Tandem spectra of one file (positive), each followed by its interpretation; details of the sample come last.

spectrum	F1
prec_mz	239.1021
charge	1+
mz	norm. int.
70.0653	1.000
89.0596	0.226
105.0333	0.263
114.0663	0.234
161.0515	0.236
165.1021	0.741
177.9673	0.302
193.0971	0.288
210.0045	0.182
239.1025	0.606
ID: C11H15N2O4+; most likely C11H14N2O4 as [M+H]+. No structure assigned. (p = 0.95). Eluted at 0.1 min.
Chance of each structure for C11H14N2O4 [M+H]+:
  O=C(O)C1CCC2C(=O)N3CCCC3C(=O)N12 (in silico) (5%)
  O=C1OC2(OC(=O)C3CCCN32)N2CCCC12 (5%)
  other (90%)

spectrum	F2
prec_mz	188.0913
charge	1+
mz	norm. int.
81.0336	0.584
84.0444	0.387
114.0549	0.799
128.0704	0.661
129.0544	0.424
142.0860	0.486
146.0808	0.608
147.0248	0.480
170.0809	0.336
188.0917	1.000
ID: C8H14NO4+; most likely C8H13NO4 as [M+H]+. No structure assigned. (p = 0.78). Eluted at 0.1 min.

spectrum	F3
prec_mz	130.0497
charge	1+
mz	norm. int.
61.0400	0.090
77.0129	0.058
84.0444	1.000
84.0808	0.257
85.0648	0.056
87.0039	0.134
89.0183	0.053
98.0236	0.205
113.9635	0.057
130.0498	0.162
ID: Peaks explained: 98.0236 C4H4NO2+, 84.0444 C4H6NO+. Composition C5H8NO3+; not identified further. (p = 1.00). Eluted at 0.1 min.
Chance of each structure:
  Pyroglutamic acid, O=C1CCC(C(=O)O)N1 as [M+H]+ (7%)
  4-Oxoproline, O=C1CNC(C(=O)O)C1 as [M+H]+ (4%)
  glutamic acid, NC(CCC(=O)O)C(=O)O as [M+H-H2O]+ (4%)
  other (85%)

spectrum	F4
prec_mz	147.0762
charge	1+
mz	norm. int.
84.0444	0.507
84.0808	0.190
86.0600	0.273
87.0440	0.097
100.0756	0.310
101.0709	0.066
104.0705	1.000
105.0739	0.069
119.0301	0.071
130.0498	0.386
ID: Main product ions: 130.0498 C5H8NO3+, 104.0705 C4H10NO2+, 86.0600 C4H8NO+, 84.0444 C4H6NO+. C5H11N2O3+; most likely C5H10N2O3 as [M+H]+. No structure assigned. (p = 0.95). Eluted at 0.3 min.
Chance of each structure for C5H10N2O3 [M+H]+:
  Glutamine, NC(=O)CCC(N)C(=O)O (7%)
  4-Ureido-butyric acid, NC(=O)NCCCC(=O)O (7%)
  other (86%)

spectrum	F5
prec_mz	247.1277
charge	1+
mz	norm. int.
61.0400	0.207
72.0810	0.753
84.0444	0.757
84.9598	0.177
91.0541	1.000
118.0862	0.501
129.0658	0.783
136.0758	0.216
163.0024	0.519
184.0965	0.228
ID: Fragments: 129.0658 C5H9N2O2+, 91.0541 C7H7+. C10H19N2O5+; most likely C10H18N2O5 as [M+H]+. No structure assigned. (p = 0.93). Eluted at 0.4 min.
Chance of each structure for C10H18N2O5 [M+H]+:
  gamma-glutamylvaline, CC(C)C(NC(=O)CCC(N)C(=O)O)C(=O)O (25%)
  2-amino-5-[[(1S)-1-carboxybutyl]amino]-5-oxopentanoic acid, CCCC(NC(=O)CCC(N)C(=O)O)C(=O)O (6%)
  other (69%)

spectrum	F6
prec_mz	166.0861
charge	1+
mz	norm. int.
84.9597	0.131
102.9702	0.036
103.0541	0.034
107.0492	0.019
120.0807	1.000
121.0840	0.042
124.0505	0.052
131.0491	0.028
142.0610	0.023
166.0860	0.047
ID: Composition C9H12NO2+; not identified further. (p = 1.00). Eluted at 0.5 min.

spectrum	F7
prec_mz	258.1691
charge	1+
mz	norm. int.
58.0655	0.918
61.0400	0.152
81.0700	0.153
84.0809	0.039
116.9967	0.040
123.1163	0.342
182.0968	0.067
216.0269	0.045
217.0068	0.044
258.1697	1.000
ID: Main product ions: 123.1163 C9H15+, 58.0655 C3H8N+. C13H24NO4+; most likely C13H23NO4 as [M+H]+. No structure assigned. (p = 0.97). Eluted at 0.7 min.
Chance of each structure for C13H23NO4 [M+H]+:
  4-oxo-4-(2,2,6,6-tetramethylpiperidin-4-yl)oxybutanoic acid, CC1(C)CC(OC(=O)CCC(=O)O)CC(C)(C)N1 (39%)
  COC(=O)CC(=O)OC1CC(C)(C)NC(C)(C)C1 (7%)
  other (54%)

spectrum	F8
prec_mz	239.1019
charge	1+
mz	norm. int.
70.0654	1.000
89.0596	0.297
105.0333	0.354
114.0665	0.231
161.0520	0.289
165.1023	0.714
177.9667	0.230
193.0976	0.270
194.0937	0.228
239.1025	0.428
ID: Peaks explained: 193.0976 C10H13N2O2+, 165.1023 C9H13N2O+, 105.0333 C7H5O+, 89.0596 C4H9O2+, 70.0654 C4H8N+. C11H15N2O4+; most likely C11H14N2O4 as [M+H]+. No structure assigned. (p = 0.96). Eluted at 1.0 min.
Chance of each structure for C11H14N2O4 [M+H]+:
  O=C(O)C1CCC2C(=O)N3CCCC3C(=O)N12 (in silico) (5%)
  O=C1OC2(OC(=O)C3CCCN32)N2CCCC12 (5%)
  other (90%)

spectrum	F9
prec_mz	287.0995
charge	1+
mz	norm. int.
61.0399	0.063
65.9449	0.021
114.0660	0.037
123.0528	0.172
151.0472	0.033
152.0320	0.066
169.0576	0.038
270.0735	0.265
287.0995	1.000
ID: The precursor loses H3N (ammonia) to 270.0735. C13H16N2O4, seen as [M+Na]+. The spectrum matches Phenylacetylglutamine, NC(=O)CCC(NC(=O)Cc1ccccc1)C(=O)O (MSI level 2). Eluted at 1.5 min.

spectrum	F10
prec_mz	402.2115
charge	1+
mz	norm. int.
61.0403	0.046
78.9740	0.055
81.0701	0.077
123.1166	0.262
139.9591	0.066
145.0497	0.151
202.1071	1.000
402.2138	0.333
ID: Assigned ions: 202.1071 C9H16NO4+, 145.0497 C6H9O4+, 123.1166 C9H15+, 81.0701 C6H9+. C19H32NO8+; most likely C19H31NO8 as [M+H]+. No structure assigned. Likely class: Carboxylic acids and derivatives. (p = 0.96). Eluted at 1.9 min.
Chance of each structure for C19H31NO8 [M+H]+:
  CC1(C)CC(OC(=O)CCC(=O)O)CC(C)(C)N1CCOC(=O)CCC(=O)O (in silico) (22%)
  other (78%)

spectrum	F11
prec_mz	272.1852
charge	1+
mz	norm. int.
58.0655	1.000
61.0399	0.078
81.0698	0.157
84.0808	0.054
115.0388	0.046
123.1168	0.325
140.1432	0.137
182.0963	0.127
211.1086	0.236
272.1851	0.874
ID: Assigned ions: 140.1432 C9H18N+, 123.1168 C9H15+, 81.0698 C6H9+, 58.0655 C3H8N+. C14H26NO4+; most likely C14H25NO4 as [M+H]+. No structure assigned. Likely class: Fatty Acyls. (p = 0.95). Eluted at 2.1 min.
Chance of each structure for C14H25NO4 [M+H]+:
  COC(=O)CCC(=O)OC1CC(C)(C)NC(C)(C)C1 (25%)
  CC1(C)CC(OC(=O)CCCC(=O)O)CC(C)(C)N1 (23%)
  CC(CC(=O)OC1CC(C)(C)NC(C)(C)C1)C(=O)O (4%)
  other (48%)

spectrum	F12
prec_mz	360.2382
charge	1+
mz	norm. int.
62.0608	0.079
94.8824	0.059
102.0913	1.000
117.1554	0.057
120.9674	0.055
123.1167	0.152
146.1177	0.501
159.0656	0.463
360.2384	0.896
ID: Peaks explained: 146.1177 C7H16NO2+, 102.0913 C5H12NO+. C18H34NO6+; most likely C18H33NO6 as [M+H]+. No structure assigned. (p = 0.95). Eluted at 2.4 min.
Chance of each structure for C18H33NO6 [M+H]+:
  COC(=O)CCC(=O)OC1CC(C)(C)N(OCC(C)(C)O)C(C)(C)C1 (4%)
  CC(C)(O)CON1C(C)(C)CC(OC(=O)CCCC(=O)O)CC1(C)C (3%)
  CC1(C)CC(O)CC(C)(C)N1CCOCCOC(=O)CCCC(=O)O (in silico) (3%)
  other (90%)

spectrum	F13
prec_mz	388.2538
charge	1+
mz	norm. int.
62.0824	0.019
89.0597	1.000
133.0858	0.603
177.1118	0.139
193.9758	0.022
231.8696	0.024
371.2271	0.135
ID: Main product ions: 177.1118 C8H17O4+, 133.0858 C6H13O3+, 89.0597 C4H9O2+. Best structure, with high confidence: Octaethylene glycol, OCCOCCOCCOCCOCCOCCOCCOCCO (C16H34O9, [M+NH4]+). Likely class: Organooxygen compounds. (p = 0.91). Eluted at 2.4 min.
Chance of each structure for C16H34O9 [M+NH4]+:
  Octaethylene glycol, OCCOCCOCCOCCOCCOCCOCCOCCO (91%)
  other (9%)

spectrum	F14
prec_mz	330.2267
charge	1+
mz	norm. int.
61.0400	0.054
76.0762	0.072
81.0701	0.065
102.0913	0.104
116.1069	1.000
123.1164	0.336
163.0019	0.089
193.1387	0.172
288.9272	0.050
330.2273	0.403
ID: Assigned ions: 123.1164 C9H15+, 116.1069 C6H14NO+, 102.0913 C5H12NO+, 76.0762 C3H10NO+. C17H32NO5+; most likely C17H31NO5 as [M+H]+. No structure assigned. Likely class: Fatty Acyls. (p = 0.92). Eluted at 2.5 min.
Chance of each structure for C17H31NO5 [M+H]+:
  COCCN1C(C)(C)CC(OC(=O)CCCC(=O)O)CC1(C)C (in silico) (9%)
  COCCN1C(C)(C)CC(OC(=O)CCC(=O)OC)CC1(C)C (in silico) (6%)
  other (85%)

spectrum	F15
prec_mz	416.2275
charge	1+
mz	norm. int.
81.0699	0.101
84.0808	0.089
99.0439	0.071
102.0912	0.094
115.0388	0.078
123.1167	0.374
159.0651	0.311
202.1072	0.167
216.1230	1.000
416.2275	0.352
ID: Peaks explained: 216.1230 C10H18NO4+, 159.0651 C7H11O4+, 123.1167 C9H15+. Composition C20H34NO8+; not identified further. (p = 0.96). Eluted at 2.6 min.

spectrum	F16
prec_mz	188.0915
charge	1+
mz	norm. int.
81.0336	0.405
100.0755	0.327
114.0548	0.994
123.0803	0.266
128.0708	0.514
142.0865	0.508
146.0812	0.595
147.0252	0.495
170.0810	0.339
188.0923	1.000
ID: Fragment formulas: 170.0810 C8H12NO3+, 146.0812 C6H12NO3+, 142.0865 C7H12NO2+, 128.0708 C6H10NO2+, 114.0548 C5H8NO2+, 81.0336 C5H5O+. C8H14NO4+; most likely C8H13NO4 as [M+H]+. No structure assigned. (p = 0.84). Eluted at 2.7 min.

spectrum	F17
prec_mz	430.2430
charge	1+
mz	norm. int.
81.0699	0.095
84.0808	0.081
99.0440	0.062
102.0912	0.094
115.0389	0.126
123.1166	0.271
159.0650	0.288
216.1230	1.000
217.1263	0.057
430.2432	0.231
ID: Assigned ions: 216.1230 C10H18NO4+, 159.0650 C7H11O4+, 123.1166 C9H15+. Composition C21H36NO8+; not identified further. (p = 0.99). Eluted at 3.1 min.

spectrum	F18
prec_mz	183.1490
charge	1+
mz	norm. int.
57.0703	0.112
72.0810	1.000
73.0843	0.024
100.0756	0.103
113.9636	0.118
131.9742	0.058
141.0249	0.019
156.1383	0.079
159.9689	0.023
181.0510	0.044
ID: Peaks explained: 100.0756 C5H10NO+, 72.0810 C4H10N+, 57.0703 C4H9+. Composition C10H19N2O+; not identified further. (p = 1.00). Eluted at 3.2 min.

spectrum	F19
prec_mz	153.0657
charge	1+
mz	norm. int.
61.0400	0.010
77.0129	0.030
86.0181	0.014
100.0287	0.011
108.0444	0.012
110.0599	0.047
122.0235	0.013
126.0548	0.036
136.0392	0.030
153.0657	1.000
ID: Fragments: 136.0392 C7H6NO2+, 126.0548 C6H8NO2+, 110.0599 C6H8NO+, 77.0129 C4HN2+. Composition C7H9N2O2+; not identified further. (p = 1.00). Eluted at 3.6 min.

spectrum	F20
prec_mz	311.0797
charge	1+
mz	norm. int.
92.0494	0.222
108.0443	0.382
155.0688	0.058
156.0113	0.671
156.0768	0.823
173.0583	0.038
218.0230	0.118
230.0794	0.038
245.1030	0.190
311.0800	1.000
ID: Peaks explained: 245.1030 C12H13N4O2+, 218.0230 C6H8N3O4S+, 156.0768 C6H10N3O2+, 156.0113 C6H6NO2S+, 108.0443 C6H6NO+, 92.0494 C6H6N+. [M+H]+, C12H14N4O4S, COc1cc(NS(=O)(=O)c2ccc(N)cc2)nc(OC)n1, Sulfadimethoxine [level 2] Ambiguous: Sulfadoxine (COc1ncnc(NS(=O)(=O)c2ccc(N)cc2)c1OC) fits too. Eluted at 3.6 min.

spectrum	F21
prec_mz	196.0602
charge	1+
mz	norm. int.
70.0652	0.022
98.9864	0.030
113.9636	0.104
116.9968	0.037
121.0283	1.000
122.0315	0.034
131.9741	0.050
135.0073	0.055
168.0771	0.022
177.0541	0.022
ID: Composition C9H10NO4+; not identified further. (p = 1.00). Eluted at 3.6 min.

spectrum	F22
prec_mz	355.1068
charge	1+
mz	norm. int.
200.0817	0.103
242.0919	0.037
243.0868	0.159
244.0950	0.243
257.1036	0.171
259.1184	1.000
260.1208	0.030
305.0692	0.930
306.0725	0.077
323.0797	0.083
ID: Fragment formulas: 305.0692 C13H13N4O3S+, 259.1184 C13H15N4O2+, 257.1036 C13H13N4O2+, 243.0868 C12H11N4O2+. C14H19N4O5S+; most likely C14H18N4O5S as [M+H]+. No structure assigned. (p = 0.97). Eluted at 4.1 min.

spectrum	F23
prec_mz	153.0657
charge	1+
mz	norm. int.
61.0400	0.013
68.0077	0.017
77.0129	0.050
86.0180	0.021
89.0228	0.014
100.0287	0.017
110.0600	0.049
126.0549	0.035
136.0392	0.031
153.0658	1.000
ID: Peaks explained: 136.0392 C7H6NO2+, 126.0549 C6H8NO2+, 110.0600 C6H8NO+, 77.0129 C4HN2+. Composition C7H9N2O2+; not identified further. (p = 1.00). Eluted at 4.1 min.

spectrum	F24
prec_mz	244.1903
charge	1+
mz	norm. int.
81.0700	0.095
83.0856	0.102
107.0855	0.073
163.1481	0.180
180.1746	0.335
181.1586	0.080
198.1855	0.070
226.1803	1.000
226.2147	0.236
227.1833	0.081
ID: C13H26NO3+; most likely C13H25NO3 as [M+H]+. No structure assigned. Likely class: Fatty Acyls. (p = 0.97). Eluted at 4.4 min.
Chance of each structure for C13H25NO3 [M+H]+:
  13-amino-13-oxotridecanoic acid, NC(=O)CCCCCCCCCCCC(=O)O (in silico) (21%)
  other (79%)

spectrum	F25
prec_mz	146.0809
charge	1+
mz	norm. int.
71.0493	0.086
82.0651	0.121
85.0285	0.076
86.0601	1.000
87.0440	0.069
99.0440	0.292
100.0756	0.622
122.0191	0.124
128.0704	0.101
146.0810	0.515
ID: Fragments: 100.0756 C5H10NO+, 99.0440 C5H7O2+, 86.0601 C4H8NO+, 82.0651 C5H8N+. C6H12NO3+; most likely C6H11NO3 as [M+H]+. No structure assigned. (p = 0.95). Eluted at 5.0 min.

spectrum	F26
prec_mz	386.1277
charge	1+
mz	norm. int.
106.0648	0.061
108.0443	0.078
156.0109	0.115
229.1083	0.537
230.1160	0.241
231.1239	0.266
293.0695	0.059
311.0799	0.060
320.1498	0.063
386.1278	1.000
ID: Fragment formulas: 293.0695 C12H13N4O3S+, 231.1239 C12H15N4O+, 229.1083 C12H13N4O+, 156.0109 C6H6NO2S+, 108.0443 C6H6NO+, 106.0648 C7H8N+. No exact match. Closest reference: Sulfapyrazole, Cc1cc(NS(=O)(=O)c2ccc(N)cc2)n(-c2ccccc2)n1 ([M+H]+ 329.1067), shifted by +57.0215 (+C2H3NO). Ion C18H20N5O3S+, neutral C18H19N5O3S. The link is tentative. Eluted at 5.1 min.

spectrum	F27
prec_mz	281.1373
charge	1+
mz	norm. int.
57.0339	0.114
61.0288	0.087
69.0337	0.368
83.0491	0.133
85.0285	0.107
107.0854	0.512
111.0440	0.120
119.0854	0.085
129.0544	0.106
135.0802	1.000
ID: Fragments: 135.0802 C9H11O+, 107.0854 C8H11+. Composition C15H21O5+; not identified further. (p = 1.00). Eluted at 5.5 min.
Chance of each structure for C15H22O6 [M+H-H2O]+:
  Cc1ccc(C2OC(CO)C(O)C(C(O)CO)O2)cc1C (27%)
  Cc1ccc(C2OCC(O)C(C(O)C(O)CO)O2)cc1C (9%)
  Cc1ccc(C2OCC(O)C(C(O)C(O)CO)O2)c(C)c1 (7%)
  other (57%)

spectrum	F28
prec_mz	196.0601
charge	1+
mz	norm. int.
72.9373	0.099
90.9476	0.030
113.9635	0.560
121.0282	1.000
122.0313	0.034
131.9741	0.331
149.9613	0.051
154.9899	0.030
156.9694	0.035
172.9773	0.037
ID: Composition C9H10NO4+; not identified further. (p = 1.00). Eluted at 5.7 min.

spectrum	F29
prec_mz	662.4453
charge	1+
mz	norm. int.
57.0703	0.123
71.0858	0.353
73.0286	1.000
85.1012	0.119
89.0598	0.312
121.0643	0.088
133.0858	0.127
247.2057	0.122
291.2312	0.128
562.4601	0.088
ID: Main product ions: 291.2312 C19H31O2+, 133.0858 C6H13O3+, 89.0598 C4H9O2+, 73.0286 C3H5O2+, 71.0858 C5H11+, 57.0703 C4H9+. C34H64NO11+; most likely C34H60O11 as [M+NH4]+. No structure assigned. (p = 0.90). Eluted at 7.2 min.
Chance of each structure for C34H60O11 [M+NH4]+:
  CCCCCCCCCc1ccc(OCCOCCOCCOCCOCCOCCOCCOCCOCCOC=O)cc1 (in silico) (14%)
  CCCCCCCCCc1ccc(OCCOCCOCCOCCOCCOCCOCCOCCOCCC(=O)O)cc1 (13%)
  CCCCCCCCCc1ccc(OCCOCCOCCOCCOCCOCCOCCOCCOCC(=O)OC)cc1 (5%)
  other (68%)

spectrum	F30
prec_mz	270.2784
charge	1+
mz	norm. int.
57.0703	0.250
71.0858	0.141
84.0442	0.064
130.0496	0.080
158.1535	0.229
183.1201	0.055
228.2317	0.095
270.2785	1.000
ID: Assigned ions: 228.2317 C14H30NO+, 158.1535 C9H20NO+, 71.0858 C5H11+, 57.0703 C4H9+. C17H36NO+; most likely C17H35NO as [M+H]+. No structure assigned. (p = 0.93). Eluted at 7.7 min.
Chance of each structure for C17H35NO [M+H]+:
  N,N-bis(2-ethylhexyl)formamide, CCCCC(CC)CN(C=O)CC(CC)CCCC (28%)
  N,N-dioctylformamide, CCCCCCCCN(C=O)CCCCCCCC (6%)
  N-octylnonanamide, CCCCCCCCNC(=O)CCCCCCCC (4%)
  other (62%)

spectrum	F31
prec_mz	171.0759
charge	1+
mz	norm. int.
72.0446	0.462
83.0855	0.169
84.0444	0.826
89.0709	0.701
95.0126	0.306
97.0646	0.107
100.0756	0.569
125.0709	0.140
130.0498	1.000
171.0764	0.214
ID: Fragments: 130.0498 C5H8NO3+, 100.0756 C5H10NO+, 89.0709 C3H9N2O+, 84.0444 C4H6NO+. Composition C7H11N2O3+; not identified further. (p = 1.00). Eluted at 8.5 min.

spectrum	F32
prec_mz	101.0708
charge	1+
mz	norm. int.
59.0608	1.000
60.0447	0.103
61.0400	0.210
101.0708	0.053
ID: Main product ions: 60.0447 C2H6NO+, 59.0608 C2H7N2+. C4H9N2O+; most likely C4H8N2O as [M+H]+. No structure assigned. (p = 0.92). Eluted at 9.3 min.

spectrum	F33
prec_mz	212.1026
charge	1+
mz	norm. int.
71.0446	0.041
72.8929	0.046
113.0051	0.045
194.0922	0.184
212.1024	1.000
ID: C9H14N3O3+; most likely C9H13N3O3 as [M+H]+. No structure assigned. (p = 0.90). Eluted at 11.0 min.

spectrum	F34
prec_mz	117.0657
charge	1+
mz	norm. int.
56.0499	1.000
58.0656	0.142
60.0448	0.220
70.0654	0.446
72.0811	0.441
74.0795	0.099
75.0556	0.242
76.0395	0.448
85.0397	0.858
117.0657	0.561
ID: Peaks explained: 85.0397 C3H5N2O+, 76.0395 C2H6NO2+, 75.0556 C2H7N2O+, 60.0448 C2H6NO+, 58.0656 C3H8N+, 56.0499 C3H6N+. Composition C4H9N2O2+; not identified further. (p = 1.00). Eluted at 11.7 min.

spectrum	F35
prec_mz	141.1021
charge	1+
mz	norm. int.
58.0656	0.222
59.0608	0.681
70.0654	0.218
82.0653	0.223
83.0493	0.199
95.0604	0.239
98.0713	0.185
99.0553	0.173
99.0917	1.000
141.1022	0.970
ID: Main product ions: 99.0917 C5H11N2+, 59.0608 C2H7N2+. Composition C7H13N2O+; not identified further. (p = 1.00). Eluted at 11.7 min.

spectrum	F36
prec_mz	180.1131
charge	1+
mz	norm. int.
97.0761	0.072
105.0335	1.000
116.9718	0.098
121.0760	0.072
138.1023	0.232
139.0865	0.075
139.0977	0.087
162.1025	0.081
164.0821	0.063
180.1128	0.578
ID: Fragments: 162.1025 C9H12N3+, 139.0865 C7H11N2O+, 138.1023 C7H12N3+, 105.0335 C7H5O+. Composition C9H14N3O+; not identified further. (p = 0.93). Eluted at 11.7 min.

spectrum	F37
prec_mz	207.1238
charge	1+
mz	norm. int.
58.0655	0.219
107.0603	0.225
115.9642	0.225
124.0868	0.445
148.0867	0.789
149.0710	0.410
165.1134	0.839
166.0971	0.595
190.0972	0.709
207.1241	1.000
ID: Fragment formulas: 190.0972 C10H12N3O+, 165.1134 C8H13N4+, 148.0867 C8H10N3+. Composition C10H15N4O+; not identified further. (p = 1.00). Eluted at 11.7 min.

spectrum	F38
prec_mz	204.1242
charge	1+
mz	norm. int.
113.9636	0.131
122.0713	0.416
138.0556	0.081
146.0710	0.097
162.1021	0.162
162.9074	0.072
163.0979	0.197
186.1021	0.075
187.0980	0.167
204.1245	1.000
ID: Peaks explained: 187.0980 C10H11N4+, 163.0979 C8H11N4+, 162.1021 C9H12N3+, 146.0710 C8H8N3+, 122.0713 C6H8N3+. Composition C10H14N5+; not identified further. (p = 0.99). Eluted at 11.8 min.

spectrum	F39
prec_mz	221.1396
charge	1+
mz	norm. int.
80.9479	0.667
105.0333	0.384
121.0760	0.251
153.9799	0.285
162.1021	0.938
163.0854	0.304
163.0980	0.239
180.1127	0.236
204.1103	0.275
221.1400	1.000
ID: Composition C11H17N4O+; not identified further. Another ion of the same compound would help confirm this. (p = 0.91). Eluted at 11.8 min.

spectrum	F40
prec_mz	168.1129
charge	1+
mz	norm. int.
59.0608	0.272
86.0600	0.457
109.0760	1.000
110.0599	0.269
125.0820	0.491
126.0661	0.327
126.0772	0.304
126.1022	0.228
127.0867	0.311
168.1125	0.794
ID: Fragments: 109.0760 C6H9N2+, 86.0600 C4H8NO+. Composition C8H14N3O+; not identified further. (p = 0.99). Eluted at 11.8 min.

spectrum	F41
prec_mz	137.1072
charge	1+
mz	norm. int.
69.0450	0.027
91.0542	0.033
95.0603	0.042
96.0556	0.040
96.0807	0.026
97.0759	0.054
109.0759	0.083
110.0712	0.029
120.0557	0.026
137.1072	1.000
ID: Fragment formulas: 109.0759 C6H9N2+, 97.0759 C5H9N2+, 95.0603 C5H7N2+, 91.0542 C7H7+. Composition C8H13N2+; not identified further. (p = 1.00). Eluted at 11.8 min.

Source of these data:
Mass spectrometer: Q Exactive
This injection: method: C18 RP-UHPLC positive mode, Q Exactive; run type: blank
Data set: SEED Grants - - Urine
